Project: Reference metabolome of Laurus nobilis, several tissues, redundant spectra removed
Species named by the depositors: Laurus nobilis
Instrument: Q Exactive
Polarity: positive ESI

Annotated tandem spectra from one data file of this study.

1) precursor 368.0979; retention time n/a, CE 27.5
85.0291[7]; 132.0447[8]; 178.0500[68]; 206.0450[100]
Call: The ion is C16H18NO9+.
Peak formulas, by exact mass: 206.0450: C10H8NO4+; 178.0500: C9H8NO3+; 132.0447: C8H6NO+; 85.0291: C4H5O2+

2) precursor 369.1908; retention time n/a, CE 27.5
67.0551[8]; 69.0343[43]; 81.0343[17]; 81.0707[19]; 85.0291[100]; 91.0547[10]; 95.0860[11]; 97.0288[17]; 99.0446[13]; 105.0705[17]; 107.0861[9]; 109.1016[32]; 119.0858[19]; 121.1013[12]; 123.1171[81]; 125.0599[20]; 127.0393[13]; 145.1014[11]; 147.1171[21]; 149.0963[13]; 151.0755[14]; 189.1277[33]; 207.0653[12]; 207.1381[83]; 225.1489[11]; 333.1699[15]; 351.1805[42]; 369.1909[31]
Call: The ion is C19H29O7+.
Peak formulas, by exact mass: 369.1909: precursor; 351.1805: C19H27O6+ loss of H2O; 333.1699: C19H25O5+ loss of 2 H2O; 225.1489: C13H21O3+; 207.1381: C13H19O2+; 207.0653: C11H11O4+; 189.1277: C13H17O+; 151.0755: C9H11O2+; 149.0963: C10H13O+; 147.1171: C11H15+; 145.1014: C11H13+; 127.0393: C6H7O3+; 125.0599: C7H9O2+; 123.1171: C9H15+; 121.1013: C9H13+; 119.0858: C9H11+; 109.1016: C8H13+; 107.0861: C8H11+; 105.0705: C8H9+; 99.0446: C5H7O2+; 97.0288: C5H5O2+; 95.0860: C7H11+; 91.0547: C7H7+; 85.0291: C4H5O2+; 81.0707: C6H9+; 81.0343: C5H5O+; 69.0343: C4H5O+; 67.0551: C5H7+

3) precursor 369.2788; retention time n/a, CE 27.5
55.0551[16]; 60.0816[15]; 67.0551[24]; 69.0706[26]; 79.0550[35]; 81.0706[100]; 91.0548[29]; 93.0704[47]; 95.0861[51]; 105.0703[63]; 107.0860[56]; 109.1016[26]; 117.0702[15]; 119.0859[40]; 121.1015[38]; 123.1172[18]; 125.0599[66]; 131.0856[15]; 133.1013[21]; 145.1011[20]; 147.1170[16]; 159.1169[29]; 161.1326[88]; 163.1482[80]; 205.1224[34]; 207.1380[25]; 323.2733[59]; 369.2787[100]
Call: The ion is C25H37O2+. Class: Prenol lipids.
Peak formulas, by exact mass: 369.2787: precursor; 323.2733: C24H35+ loss of CH2O2; 207.1380: C13H19O2+; 205.1224: C13H17O2+; 163.1482: C12H19+; 161.1326: C12H17+; 159.1169: C12H15+; 147.1170: C11H15+; 145.1011: C11H13+; 133.1013: C10H13+; 131.0856: C10H11+; 125.0599: C7H9O2+; 123.1172: C9H15+; 121.1015: C9H13+; 119.0859: C9H11+; 117.0702: C9H9+; 109.1016: C8H13+; 107.0860: C8H11+; 105.0703: C8H9+; 95.0861: C7H11+; 93.0704: C7H9+; 91.0548: C7H7+; 81.0706: C6H9+; 79.0550: C6H7+; 69.0706: C5H9+; 67.0551: C5H7+; 55.0551: C4H7+

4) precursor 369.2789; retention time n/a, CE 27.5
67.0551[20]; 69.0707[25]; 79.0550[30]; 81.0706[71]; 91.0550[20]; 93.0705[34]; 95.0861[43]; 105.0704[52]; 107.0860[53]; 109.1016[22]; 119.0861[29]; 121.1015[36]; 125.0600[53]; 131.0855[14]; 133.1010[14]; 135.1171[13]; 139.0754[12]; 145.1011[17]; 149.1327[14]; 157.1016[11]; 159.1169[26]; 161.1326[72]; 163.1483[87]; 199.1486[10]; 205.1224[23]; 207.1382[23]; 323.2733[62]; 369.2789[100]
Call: The ion is C25H37O2+. Class: Prenol lipids.
Peak formulas, by exact mass: 369.2789: precursor; 323.2733: C24H35+ loss of CH2O2; 207.1382: C13H19O2+; 205.1224: C13H17O2+; 199.1486: C15H19+; 163.1483: C12H19+; 161.1326: C12H17+; 159.1169: C12H15+; 157.1016: C12H13+; 149.1327: C11H17+; 145.1011: C11H13+; 139.0754: C8H11O2+; 135.1171: C10H15+; 133.1010: C10H13+; 131.0855: C10H11+; 125.0600: C7H9O2+; 121.1015: C9H13+; 119.0861: C9H11+; 109.1016: C8H13+; 107.0860: C8H11+; 105.0704: C8H9+; 95.0861: C7H11+; 93.0705: C7H9+; 91.0550: C7H7+; 81.0706: C6H9+; 79.0550: C6H7+; 69.0707: C5H9+; 67.0551: C5H7+

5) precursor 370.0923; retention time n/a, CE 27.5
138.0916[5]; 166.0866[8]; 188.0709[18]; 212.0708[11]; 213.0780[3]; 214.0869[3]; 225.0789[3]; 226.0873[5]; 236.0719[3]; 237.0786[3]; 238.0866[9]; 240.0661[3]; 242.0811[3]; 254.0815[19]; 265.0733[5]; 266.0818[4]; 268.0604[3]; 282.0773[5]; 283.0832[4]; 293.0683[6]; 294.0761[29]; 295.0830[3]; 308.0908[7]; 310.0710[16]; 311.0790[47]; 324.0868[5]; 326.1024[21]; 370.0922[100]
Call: C19H16NO7+; most likely C19H15NO7 as [M+H]+. No structure assigned.
Peak formulas, by exact mass: 370.0922: precursor; 326.1024: C18H16NO5+ loss of CO2; 324.0868: C18H14NO5+ loss of CH2O2; 311.0790: C17H13NO5+•; 310.0710: C17H12NO5+ loss of C2H4O2; 294.0761: C17H12NO4+ loss of C2H4O3; 293.0683: C17H11NO4+•; 282.0773: C16H12NO4+ loss of C3H4O3; 268.0604: C15H10NO4+; 266.0818: C16H12NO3+; 265.0733: C16H11NO3+•; 254.0815: C15H12NO3+; 242.0811: C14H12NO3+; 240.0661: C14H10NO3+; 238.0866: C15H12NO2+; 236.0719: C15H10NO2+; 226.0873: C14H12NO2+; 214.0869: C13H12NO2+; 212.0708: C13H10NO2+; 188.0709: C11H10NO2+

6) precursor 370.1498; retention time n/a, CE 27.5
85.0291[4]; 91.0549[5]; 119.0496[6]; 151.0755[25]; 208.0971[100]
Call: The ion is C17H24NO8+.
Peak formulas, by exact mass: 208.0971: C11H14NO3+; 151.0755: C9H11O2+; 119.0496: C8H7O+; 91.0549: C7H7+; 85.0291: C4H5O2+

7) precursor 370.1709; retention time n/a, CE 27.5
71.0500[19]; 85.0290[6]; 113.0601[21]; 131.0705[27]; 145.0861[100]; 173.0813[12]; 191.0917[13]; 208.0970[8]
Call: C14H28NO10+; most likely C14H24O10 as [M+NH4]+. No structure assigned. Class: Fatty Acyls.
Peak formulas, by exact mass: 208.0970: C11H14NO3+; 191.0917: C8H15O5+; 173.0813: C8H13O4+; 145.0861: C7H13O3+; 131.0705: C6H11O3+; 113.0601: C6H9O2+; 85.0290: C4H5O2+; 71.0500: C4H7O+

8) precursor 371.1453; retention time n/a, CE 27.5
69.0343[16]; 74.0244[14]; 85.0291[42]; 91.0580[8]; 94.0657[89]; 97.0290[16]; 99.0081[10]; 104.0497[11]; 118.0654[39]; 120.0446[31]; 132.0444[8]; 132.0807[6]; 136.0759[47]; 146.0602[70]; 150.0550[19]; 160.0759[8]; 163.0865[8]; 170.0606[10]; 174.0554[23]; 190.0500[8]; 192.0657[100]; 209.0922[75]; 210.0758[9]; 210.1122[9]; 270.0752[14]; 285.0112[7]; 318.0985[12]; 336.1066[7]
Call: C16H23N2O8+; most likely C16H22N2O8 as [M+H]+. No structure assigned. Class: Organooxygen compounds.
Peak formulas, by exact mass: 318.0985: C16H16NO6+ loss of 2 H2O + NH3; 210.1122: C11H16NO3+; 210.0758: C10H12NO4+; 209.0922: C10H13N2O3+; 192.0657: C10H10NO3+; 190.0500: C10H8NO3+; 174.0554: C10H8NO2+; 170.0606: C11H8NO+; 163.0865: C9H11N2O+; 160.0759: C10H10NO+; 150.0550: C8H8NO2+; 146.0602: C9H8NO+; 136.0759: C8H10NO+; 132.0807: C9H10N+; 132.0444: C8H6NO+; 120.0446: C7H6NO+; 118.0654: C8H8N+; 104.0497: C7H6N+; 99.0081: C4H3O3+; 97.0290: C5H5O2+; 94.0657: C6H8N+; 85.0291: C4H5O2+; 74.0244: C2H4NO2+; 69.0343: C4H5O+
Ranked candidates for C16H22N2O8 [M+H]+: NC(CC(=O)c1ccccc1NC1OC(CO)C(O)C(O)C1O)C(=O)O (45%); other (55%)

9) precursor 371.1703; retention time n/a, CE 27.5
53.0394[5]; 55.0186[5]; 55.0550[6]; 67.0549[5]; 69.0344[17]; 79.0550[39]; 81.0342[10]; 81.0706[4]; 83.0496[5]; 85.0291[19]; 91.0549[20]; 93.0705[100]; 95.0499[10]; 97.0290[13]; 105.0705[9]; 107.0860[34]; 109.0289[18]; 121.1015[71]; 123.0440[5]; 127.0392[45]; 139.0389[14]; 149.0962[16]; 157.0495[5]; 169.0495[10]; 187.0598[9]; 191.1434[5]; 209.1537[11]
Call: The ion is C18H27O8+.
Peak formulas, by exact mass: 209.1537: C13H21O2+; 191.1434: C13H19O+; 187.0598: C8H11O5+; 169.0495: C8H9O4+; 157.0495: C7H9O4+; 149.0962: C10H13O+; 139.0389: C7H7O3+; 127.0392: C6H7O3+; 123.0440: C7H7O2+; 121.1015: C9H13+; 109.0289: C6H5O2+; 107.0860: C8H11+; 105.0705: C8H9+; 97.0290: C5H5O2+; 95.0499: C6H7O+; 93.0705: C7H9+; 91.0549: C7H7+; 85.0291: C4H5O2+; 83.0496: C5H7O+; 81.0706: C6H9+; 81.0342: C5H5O+; 79.0550: C6H7+; 69.0344: C4H5O+; 67.0549: C5H7+; 55.0550: C4H7+; 55.0186: C3H3O+; 53.0394: C4H5+

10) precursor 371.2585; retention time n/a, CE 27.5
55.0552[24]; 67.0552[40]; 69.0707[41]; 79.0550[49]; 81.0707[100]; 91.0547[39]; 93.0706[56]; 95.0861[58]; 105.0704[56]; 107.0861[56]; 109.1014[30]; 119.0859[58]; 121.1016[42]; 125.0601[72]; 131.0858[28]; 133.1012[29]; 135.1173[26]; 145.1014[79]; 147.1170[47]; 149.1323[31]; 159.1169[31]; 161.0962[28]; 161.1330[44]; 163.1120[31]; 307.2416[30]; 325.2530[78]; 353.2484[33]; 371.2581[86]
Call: The ion is C24H35O3+.
Peak formulas, by exact mass: 371.2581: precursor; 353.2484: C24H33O2+ loss of H2O; 325.2530: C23H33O+ loss of CH2O2; 163.1120: C11H15O+; 161.1330: C12H17+; 161.0962: C11H13O+; 159.1169: C12H15+; 149.1323: C11H17+; 147.1170: C11H15+; 145.1014: C11H13+; 135.1173: C10H15+; 133.1012: C10H13+; 131.0858: C10H11+; 125.0601: C7H9O2+; 121.1016: C9H13+; 119.0859: C9H11+; 109.1014: C8H13+; 107.0861: C8H11+; 105.0704: C8H9+; 95.0861: C7H11+; 93.0706: C7H9+; 91.0547: C7H7+; 81.0707: C6H9+; 79.0550: C6H7+; 69.0707: C5H9+; 67.0552: C5H7+; 55.0552: C4H7+

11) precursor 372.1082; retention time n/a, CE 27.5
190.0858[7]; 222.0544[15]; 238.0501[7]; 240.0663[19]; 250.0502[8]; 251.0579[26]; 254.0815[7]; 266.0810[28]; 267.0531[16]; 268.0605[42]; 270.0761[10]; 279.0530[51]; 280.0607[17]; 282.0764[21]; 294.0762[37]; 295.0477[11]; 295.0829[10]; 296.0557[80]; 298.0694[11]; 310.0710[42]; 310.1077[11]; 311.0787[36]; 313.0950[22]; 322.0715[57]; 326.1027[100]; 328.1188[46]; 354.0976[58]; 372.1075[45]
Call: C19H18NO7+; most likely C19H17NO7 as [M+H]+. No structure assigned.
Peak formulas, by exact mass: 372.1075: precursor; 354.0976: C19H16NO6+ loss of H2O; 328.1188: C18H18NO5+ loss of CO2; 326.1027: C18H16NO5+ loss of CH2O2; 322.0715: C18H12NO5+ loss of CH6O2; 313.0950: C17H15NO5+•; 311.0787: C17H13NO5+•; 310.1077: C18H16NO4+ loss of CH2O3; 310.0710: C17H12NO5+ loss of C2H6O2; 296.0557: C16H10NO5+ loss of C3H8O2; 295.0829: C14H15O7+ loss of C5H3N; 295.0477: C16H9NO5+•; 294.0762: C17H12NO4+ loss of C2H6O3; 282.0764: C16H12NO4+ loss of C3H6O3; 280.0607: C16H10NO4+ loss of C3H8O3; 279.0530: C16H9NO4+•; 270.0761: C15H12NO4+; 268.0605: C15H10NO4+; 267.0531: C15H9NO4+•; 266.0810: C16H12NO3+; 254.0815: C15H12NO3+; 251.0579: C15H9NO3+•; 250.0502: C15H8NO3+; 240.0663: C14H10NO3+; 238.0501: C14H8NO3+; 190.0858: C11H12NO2+
Ranked candidates: COc1cc2c(cc1OC)N1C(=O)c3c(ccc(OC)c3OC)C1OC2=O as [M+H]+ (8%); COc1cc2c(cc1OC)C(=O)OC(c1ccc(OC)c(OC)c1C(=O)O)N2 as [M+H-H2O]+ (7%); other (85%)

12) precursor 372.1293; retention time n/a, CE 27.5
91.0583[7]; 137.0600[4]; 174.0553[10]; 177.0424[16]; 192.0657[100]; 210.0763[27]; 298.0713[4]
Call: C16H22NO9+; most likely C16H21NO9 as [M+H]+. No structure assigned.
Peak formulas, by exact mass: 210.0763: C10H12NO4+; 192.0657: C10H10NO3+; 177.0424: C9H7NO3+•; 174.0553: C10H8NO2+; 137.0600: C8H9O2+

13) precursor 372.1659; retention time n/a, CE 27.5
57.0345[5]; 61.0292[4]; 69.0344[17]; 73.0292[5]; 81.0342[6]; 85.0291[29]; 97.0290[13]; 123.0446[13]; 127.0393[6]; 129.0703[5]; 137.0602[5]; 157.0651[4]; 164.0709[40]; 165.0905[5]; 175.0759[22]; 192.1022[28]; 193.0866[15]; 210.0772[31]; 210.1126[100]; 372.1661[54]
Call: C17H26NO8+; most likely C17H25NO8 as [M+H]+. No structure assigned.
Peak formulas, by exact mass: 372.1661: precursor; 210.1126: C11H16NO3+; 210.0772: C10H12NO4+; 193.0866: C11H13O3+; 192.1022: C11H14NO2+; 175.0759: C11H11O2+; 165.0905: C10H13O2+; 164.0709: C9H10NO2+; 157.0651: C11H9O+; 137.0602: C8H9O2+; 129.0703: C10H9+; 127.0393: C6H7O3+; 123.0446: C7H7O2+; 97.0290: C5H5O2+; 85.0291: C4H5O2+; 81.0342: C5H5O+; 73.0292: C3H5O2+; 69.0344: C4H5O+; 61.0292: C2H5O2+; 57.0345: C3H5O+
Ranked candidates for C17H25NO8 [M+H]+: OCC1OC(OCCC2NCCc3cc(O)c(O)cc32)C(O)C(O)C1O (in silico) (12%); other (88%)

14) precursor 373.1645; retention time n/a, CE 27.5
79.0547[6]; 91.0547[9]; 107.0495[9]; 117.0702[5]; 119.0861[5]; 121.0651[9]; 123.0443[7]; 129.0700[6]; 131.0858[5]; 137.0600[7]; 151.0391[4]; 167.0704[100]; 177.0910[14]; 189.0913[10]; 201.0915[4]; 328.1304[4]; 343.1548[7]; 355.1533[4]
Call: The ion is C21H25O6+.
Peak formulas, by exact mass: 343.1548: C20H23O5+ loss of CH2O; 201.0915: C13H13O2+; 189.0913: C12H13O2+; 177.0910: C11H13O2+; 167.0704: C9H11O3+; 151.0391: C8H7O3+; 137.0600: C8H9O2+; 131.0858: C10H11+; 129.0700: C10H9+; 123.0443: C7H7O2+; 121.0651: C8H9O+; 119.0861: C9H11+; 117.0702: C9H9+; 107.0495: C7H7O+; 91.0547: C7H7+; 79.0547: C6H7+

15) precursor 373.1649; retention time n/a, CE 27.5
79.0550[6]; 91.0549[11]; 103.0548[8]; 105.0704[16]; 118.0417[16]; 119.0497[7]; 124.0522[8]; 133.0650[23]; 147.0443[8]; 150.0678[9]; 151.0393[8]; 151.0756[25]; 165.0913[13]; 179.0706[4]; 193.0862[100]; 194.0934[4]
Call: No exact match. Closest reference: 2-(4-Allyl-2,6-dimethoxyphenoxy)-1-(3,4,5-trimethoxyphenyl)-1-propanol, C=CCc1cc(OC)c(OC(C)C(O)c2cc(OC)c(OC)c(OC)c2)c(OC)c1 ([M+H-H2O]+ 401.1959), shifted by -28.0313 (-C2H4). That gives C21H25O6+. The scaffold is a hypothesis.
Peak formulas, by exact mass: 193.0862: C11H13O3+; 179.0706: C10H11O3+; 165.0913: C10H13O2+; 151.0756: C9H11O2+; 133.0650: C9H9O+; 119.0497: C8H7O+; 118.0417: C8H6O+•; 105.0704: C8H9+; 103.0548: C8H7+; 91.0549: C7H7+; 79.0550: C6H7+

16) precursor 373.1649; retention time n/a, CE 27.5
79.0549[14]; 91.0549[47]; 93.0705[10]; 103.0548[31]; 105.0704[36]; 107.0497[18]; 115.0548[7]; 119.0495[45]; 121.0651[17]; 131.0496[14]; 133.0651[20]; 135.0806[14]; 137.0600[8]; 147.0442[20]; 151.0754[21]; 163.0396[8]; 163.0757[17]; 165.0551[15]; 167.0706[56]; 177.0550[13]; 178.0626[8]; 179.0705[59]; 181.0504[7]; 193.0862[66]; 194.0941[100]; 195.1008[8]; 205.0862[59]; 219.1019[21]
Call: The ion is C21H25O6+.
Peak formulas, by exact mass: 219.1019: C13H15O3+; 205.0862: C12H13O3+; 194.0941: C11H14O3+•; 193.0862: C11H13O3+; 181.0504: C9H9O4+; 179.0705: C10H11O3+; 177.0550: C10H9O3+; 167.0706: C9H11O3+; 165.0551: C9H9O3+; 163.0757: C10H11O2+; 163.0396: C9H7O3+; 151.0754: C9H11O2+; 147.0442: C9H7O2+; 137.0600: C8H9O2+; 135.0806: C9H11O+; 133.0651: C9H9O+; 131.0496: C9H7O+; 121.0651: C8H9O+; 119.0495: C8H7O+; 115.0548: C9H7+; 107.0497: C7H7O+; 105.0704: C8H9+; 103.0548: C8H7+; 93.0705: C7H9+; 91.0549: C7H7+; 79.0549: C6H7+

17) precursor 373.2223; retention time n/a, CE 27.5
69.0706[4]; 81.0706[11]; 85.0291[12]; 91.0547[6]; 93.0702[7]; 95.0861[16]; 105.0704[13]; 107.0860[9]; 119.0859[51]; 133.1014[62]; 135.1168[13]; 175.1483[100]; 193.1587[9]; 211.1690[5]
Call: C19H33O7+; most likely C19H32O7 as [M+H]+. No structure assigned.
Peak formulas, by exact mass: 211.1690: C13H23O2+; 193.1587: C13H21O+; 175.1483: C13H19+; 135.1168: C10H15+; 133.1014: C10H13+; 119.0859: C9H11+; 107.0860: C8H11+; 105.0704: C8H9+; 95.0861: C7H11+; 93.0702: C7H9+; 91.0547: C7H7+; 85.0291: C4H5O2+; 81.0706: C6H9+; 69.0706: C5H9+

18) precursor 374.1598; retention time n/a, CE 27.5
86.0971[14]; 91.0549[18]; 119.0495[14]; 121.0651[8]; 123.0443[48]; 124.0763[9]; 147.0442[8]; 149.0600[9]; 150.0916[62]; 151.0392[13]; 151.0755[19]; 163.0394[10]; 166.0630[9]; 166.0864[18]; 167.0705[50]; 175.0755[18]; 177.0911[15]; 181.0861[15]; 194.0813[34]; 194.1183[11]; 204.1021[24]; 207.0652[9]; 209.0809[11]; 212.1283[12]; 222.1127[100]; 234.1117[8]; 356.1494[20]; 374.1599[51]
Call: C20H24NO6+; most likely C20H23NO6 as [M+H]+. No structure assigned.
Peak formulas, by exact mass: 374.1599: precursor; 356.1494: C20H22NO5+ loss of H2O; 222.1127: C12H16NO3+; 212.1283: C11H18NO3+; 209.0809: C11H13O4+; 207.0652: C11H11O4+; 204.1021: C12H14NO2+; 194.1183: C11H16NO2+; 194.0813: C10H12NO3+; 181.0861: C10H13O3+; 177.0911: C11H13O2+; 175.0755: C11H11O2+; 167.0705: C9H11O3+; 166.0864: C9H12NO2+; 163.0394: C9H7O3+; 151.0755: C9H11O2+; 151.0392: C8H7O3+; 150.0916: C9H12NO+; 149.0600: C9H9O2+; 147.0442: C9H7O2+; 124.0763: C7H10NO+; 123.0443: C7H7O2+; 121.0651: C8H9O+; 119.0495: C8H7O+; 91.0549: C7H7+; 86.0971: C5H12N+

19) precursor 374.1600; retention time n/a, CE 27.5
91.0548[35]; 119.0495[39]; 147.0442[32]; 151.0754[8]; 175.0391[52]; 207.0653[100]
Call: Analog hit: n-feruloyl-3-methoxytyramine | COc1cc(C=CC(O)=NCCc2ccc(O)c(OC)c2)ccc1O | [M+H]+ | delta +30.0106 | +CH2O. Likely C20H23NO6, observed as [M+H]+. The link is tentative.
Peak formulas, by exact mass: 207.0653: C11H11O4+; 175.0391: C10H7O3+; 151.0754: C9H11O2+; 147.0442: C9H7O2+; 119.0495: C8H7O+

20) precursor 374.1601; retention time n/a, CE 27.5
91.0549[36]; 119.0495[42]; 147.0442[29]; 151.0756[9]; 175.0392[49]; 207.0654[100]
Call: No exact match. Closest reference: n-feruloyl-3-methoxytyramine, COc1cc(C=CC(O)=NCCc2ccc(O)c(OC)c2)ccc1O ([M+H]+ 344.1492), shifted by +30.0106 (+CH2O). That gives C20H23NO6 ([M+H]+). The link is tentative.
Peak formulas, by exact mass: 207.0654: C11H11O4+; 175.0392: C10H7O3+; 151.0756: C9H11O2+; 147.0442: C9H7O2+; 119.0495: C8H7O+

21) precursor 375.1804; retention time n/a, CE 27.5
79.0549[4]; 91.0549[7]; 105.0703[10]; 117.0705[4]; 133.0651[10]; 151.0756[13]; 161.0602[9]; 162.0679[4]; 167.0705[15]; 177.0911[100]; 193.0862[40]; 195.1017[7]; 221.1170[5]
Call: C21H27O6+; most likely C21H26O6 as [M+H]+. No structure assigned.
Peak formulas, by exact mass: 221.1170: C13H17O3+; 195.1017: C11H15O3+; 193.0862: C11H13O3+; 177.0911: C11H13O2+; 167.0705: C9H11O3+; 161.0602: C10H9O2+; 151.0756: C9H11O2+; 133.0651: C9H9O+; 117.0705: C9H9+; 105.0703: C8H9+; 91.0549: C7H7+; 79.0549: C6H7+
Ranked candidates for C21H26O6 [M+H]+: Hexahydrocurcumin, COc1cc(CCC(=O)CC(O)CCc2ccc(O)c(OC)c2)ccc1O (5%); CC=Cc1cc(OC)c(O)c(C(CO)Cc2cc(OC)c(O)c(OC)c2)c1 (4%); COc1cc(C2Oc3c(OC)cc(CCCO)cc3C2C)cc(OC)c1O (in silico) (4%); other (87%)

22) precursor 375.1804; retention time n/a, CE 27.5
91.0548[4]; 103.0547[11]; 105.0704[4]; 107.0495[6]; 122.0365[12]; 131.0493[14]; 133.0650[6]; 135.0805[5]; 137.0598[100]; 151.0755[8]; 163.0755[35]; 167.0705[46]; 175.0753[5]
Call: Level 3: related to the [M+H-H2O]+ ion of Secoisolariciresinol, COc1cc(CC(CO)C(CO)Cc2ccc(O)c(OC)c2)ccc1O, with +CH2O (+30.0106 Da). Ion formula C21H27O6+. The formula is firmer than the structure.
Peak formulas, by exact mass: 175.0753: C11H11O2+; 167.0705: C9H11O3+; 163.0755: C10H11O2+; 151.0755: C9H11O2+; 137.0598: C8H9O2+; 135.0805: C9H11O+; 133.0650: C9H9O+; 131.0493: C9H7O+; 122.0365: C7H6O2+•; 107.0495: C7H7O+; 105.0704: C8H9+; 103.0547: C8H7+; 91.0548: C7H7+
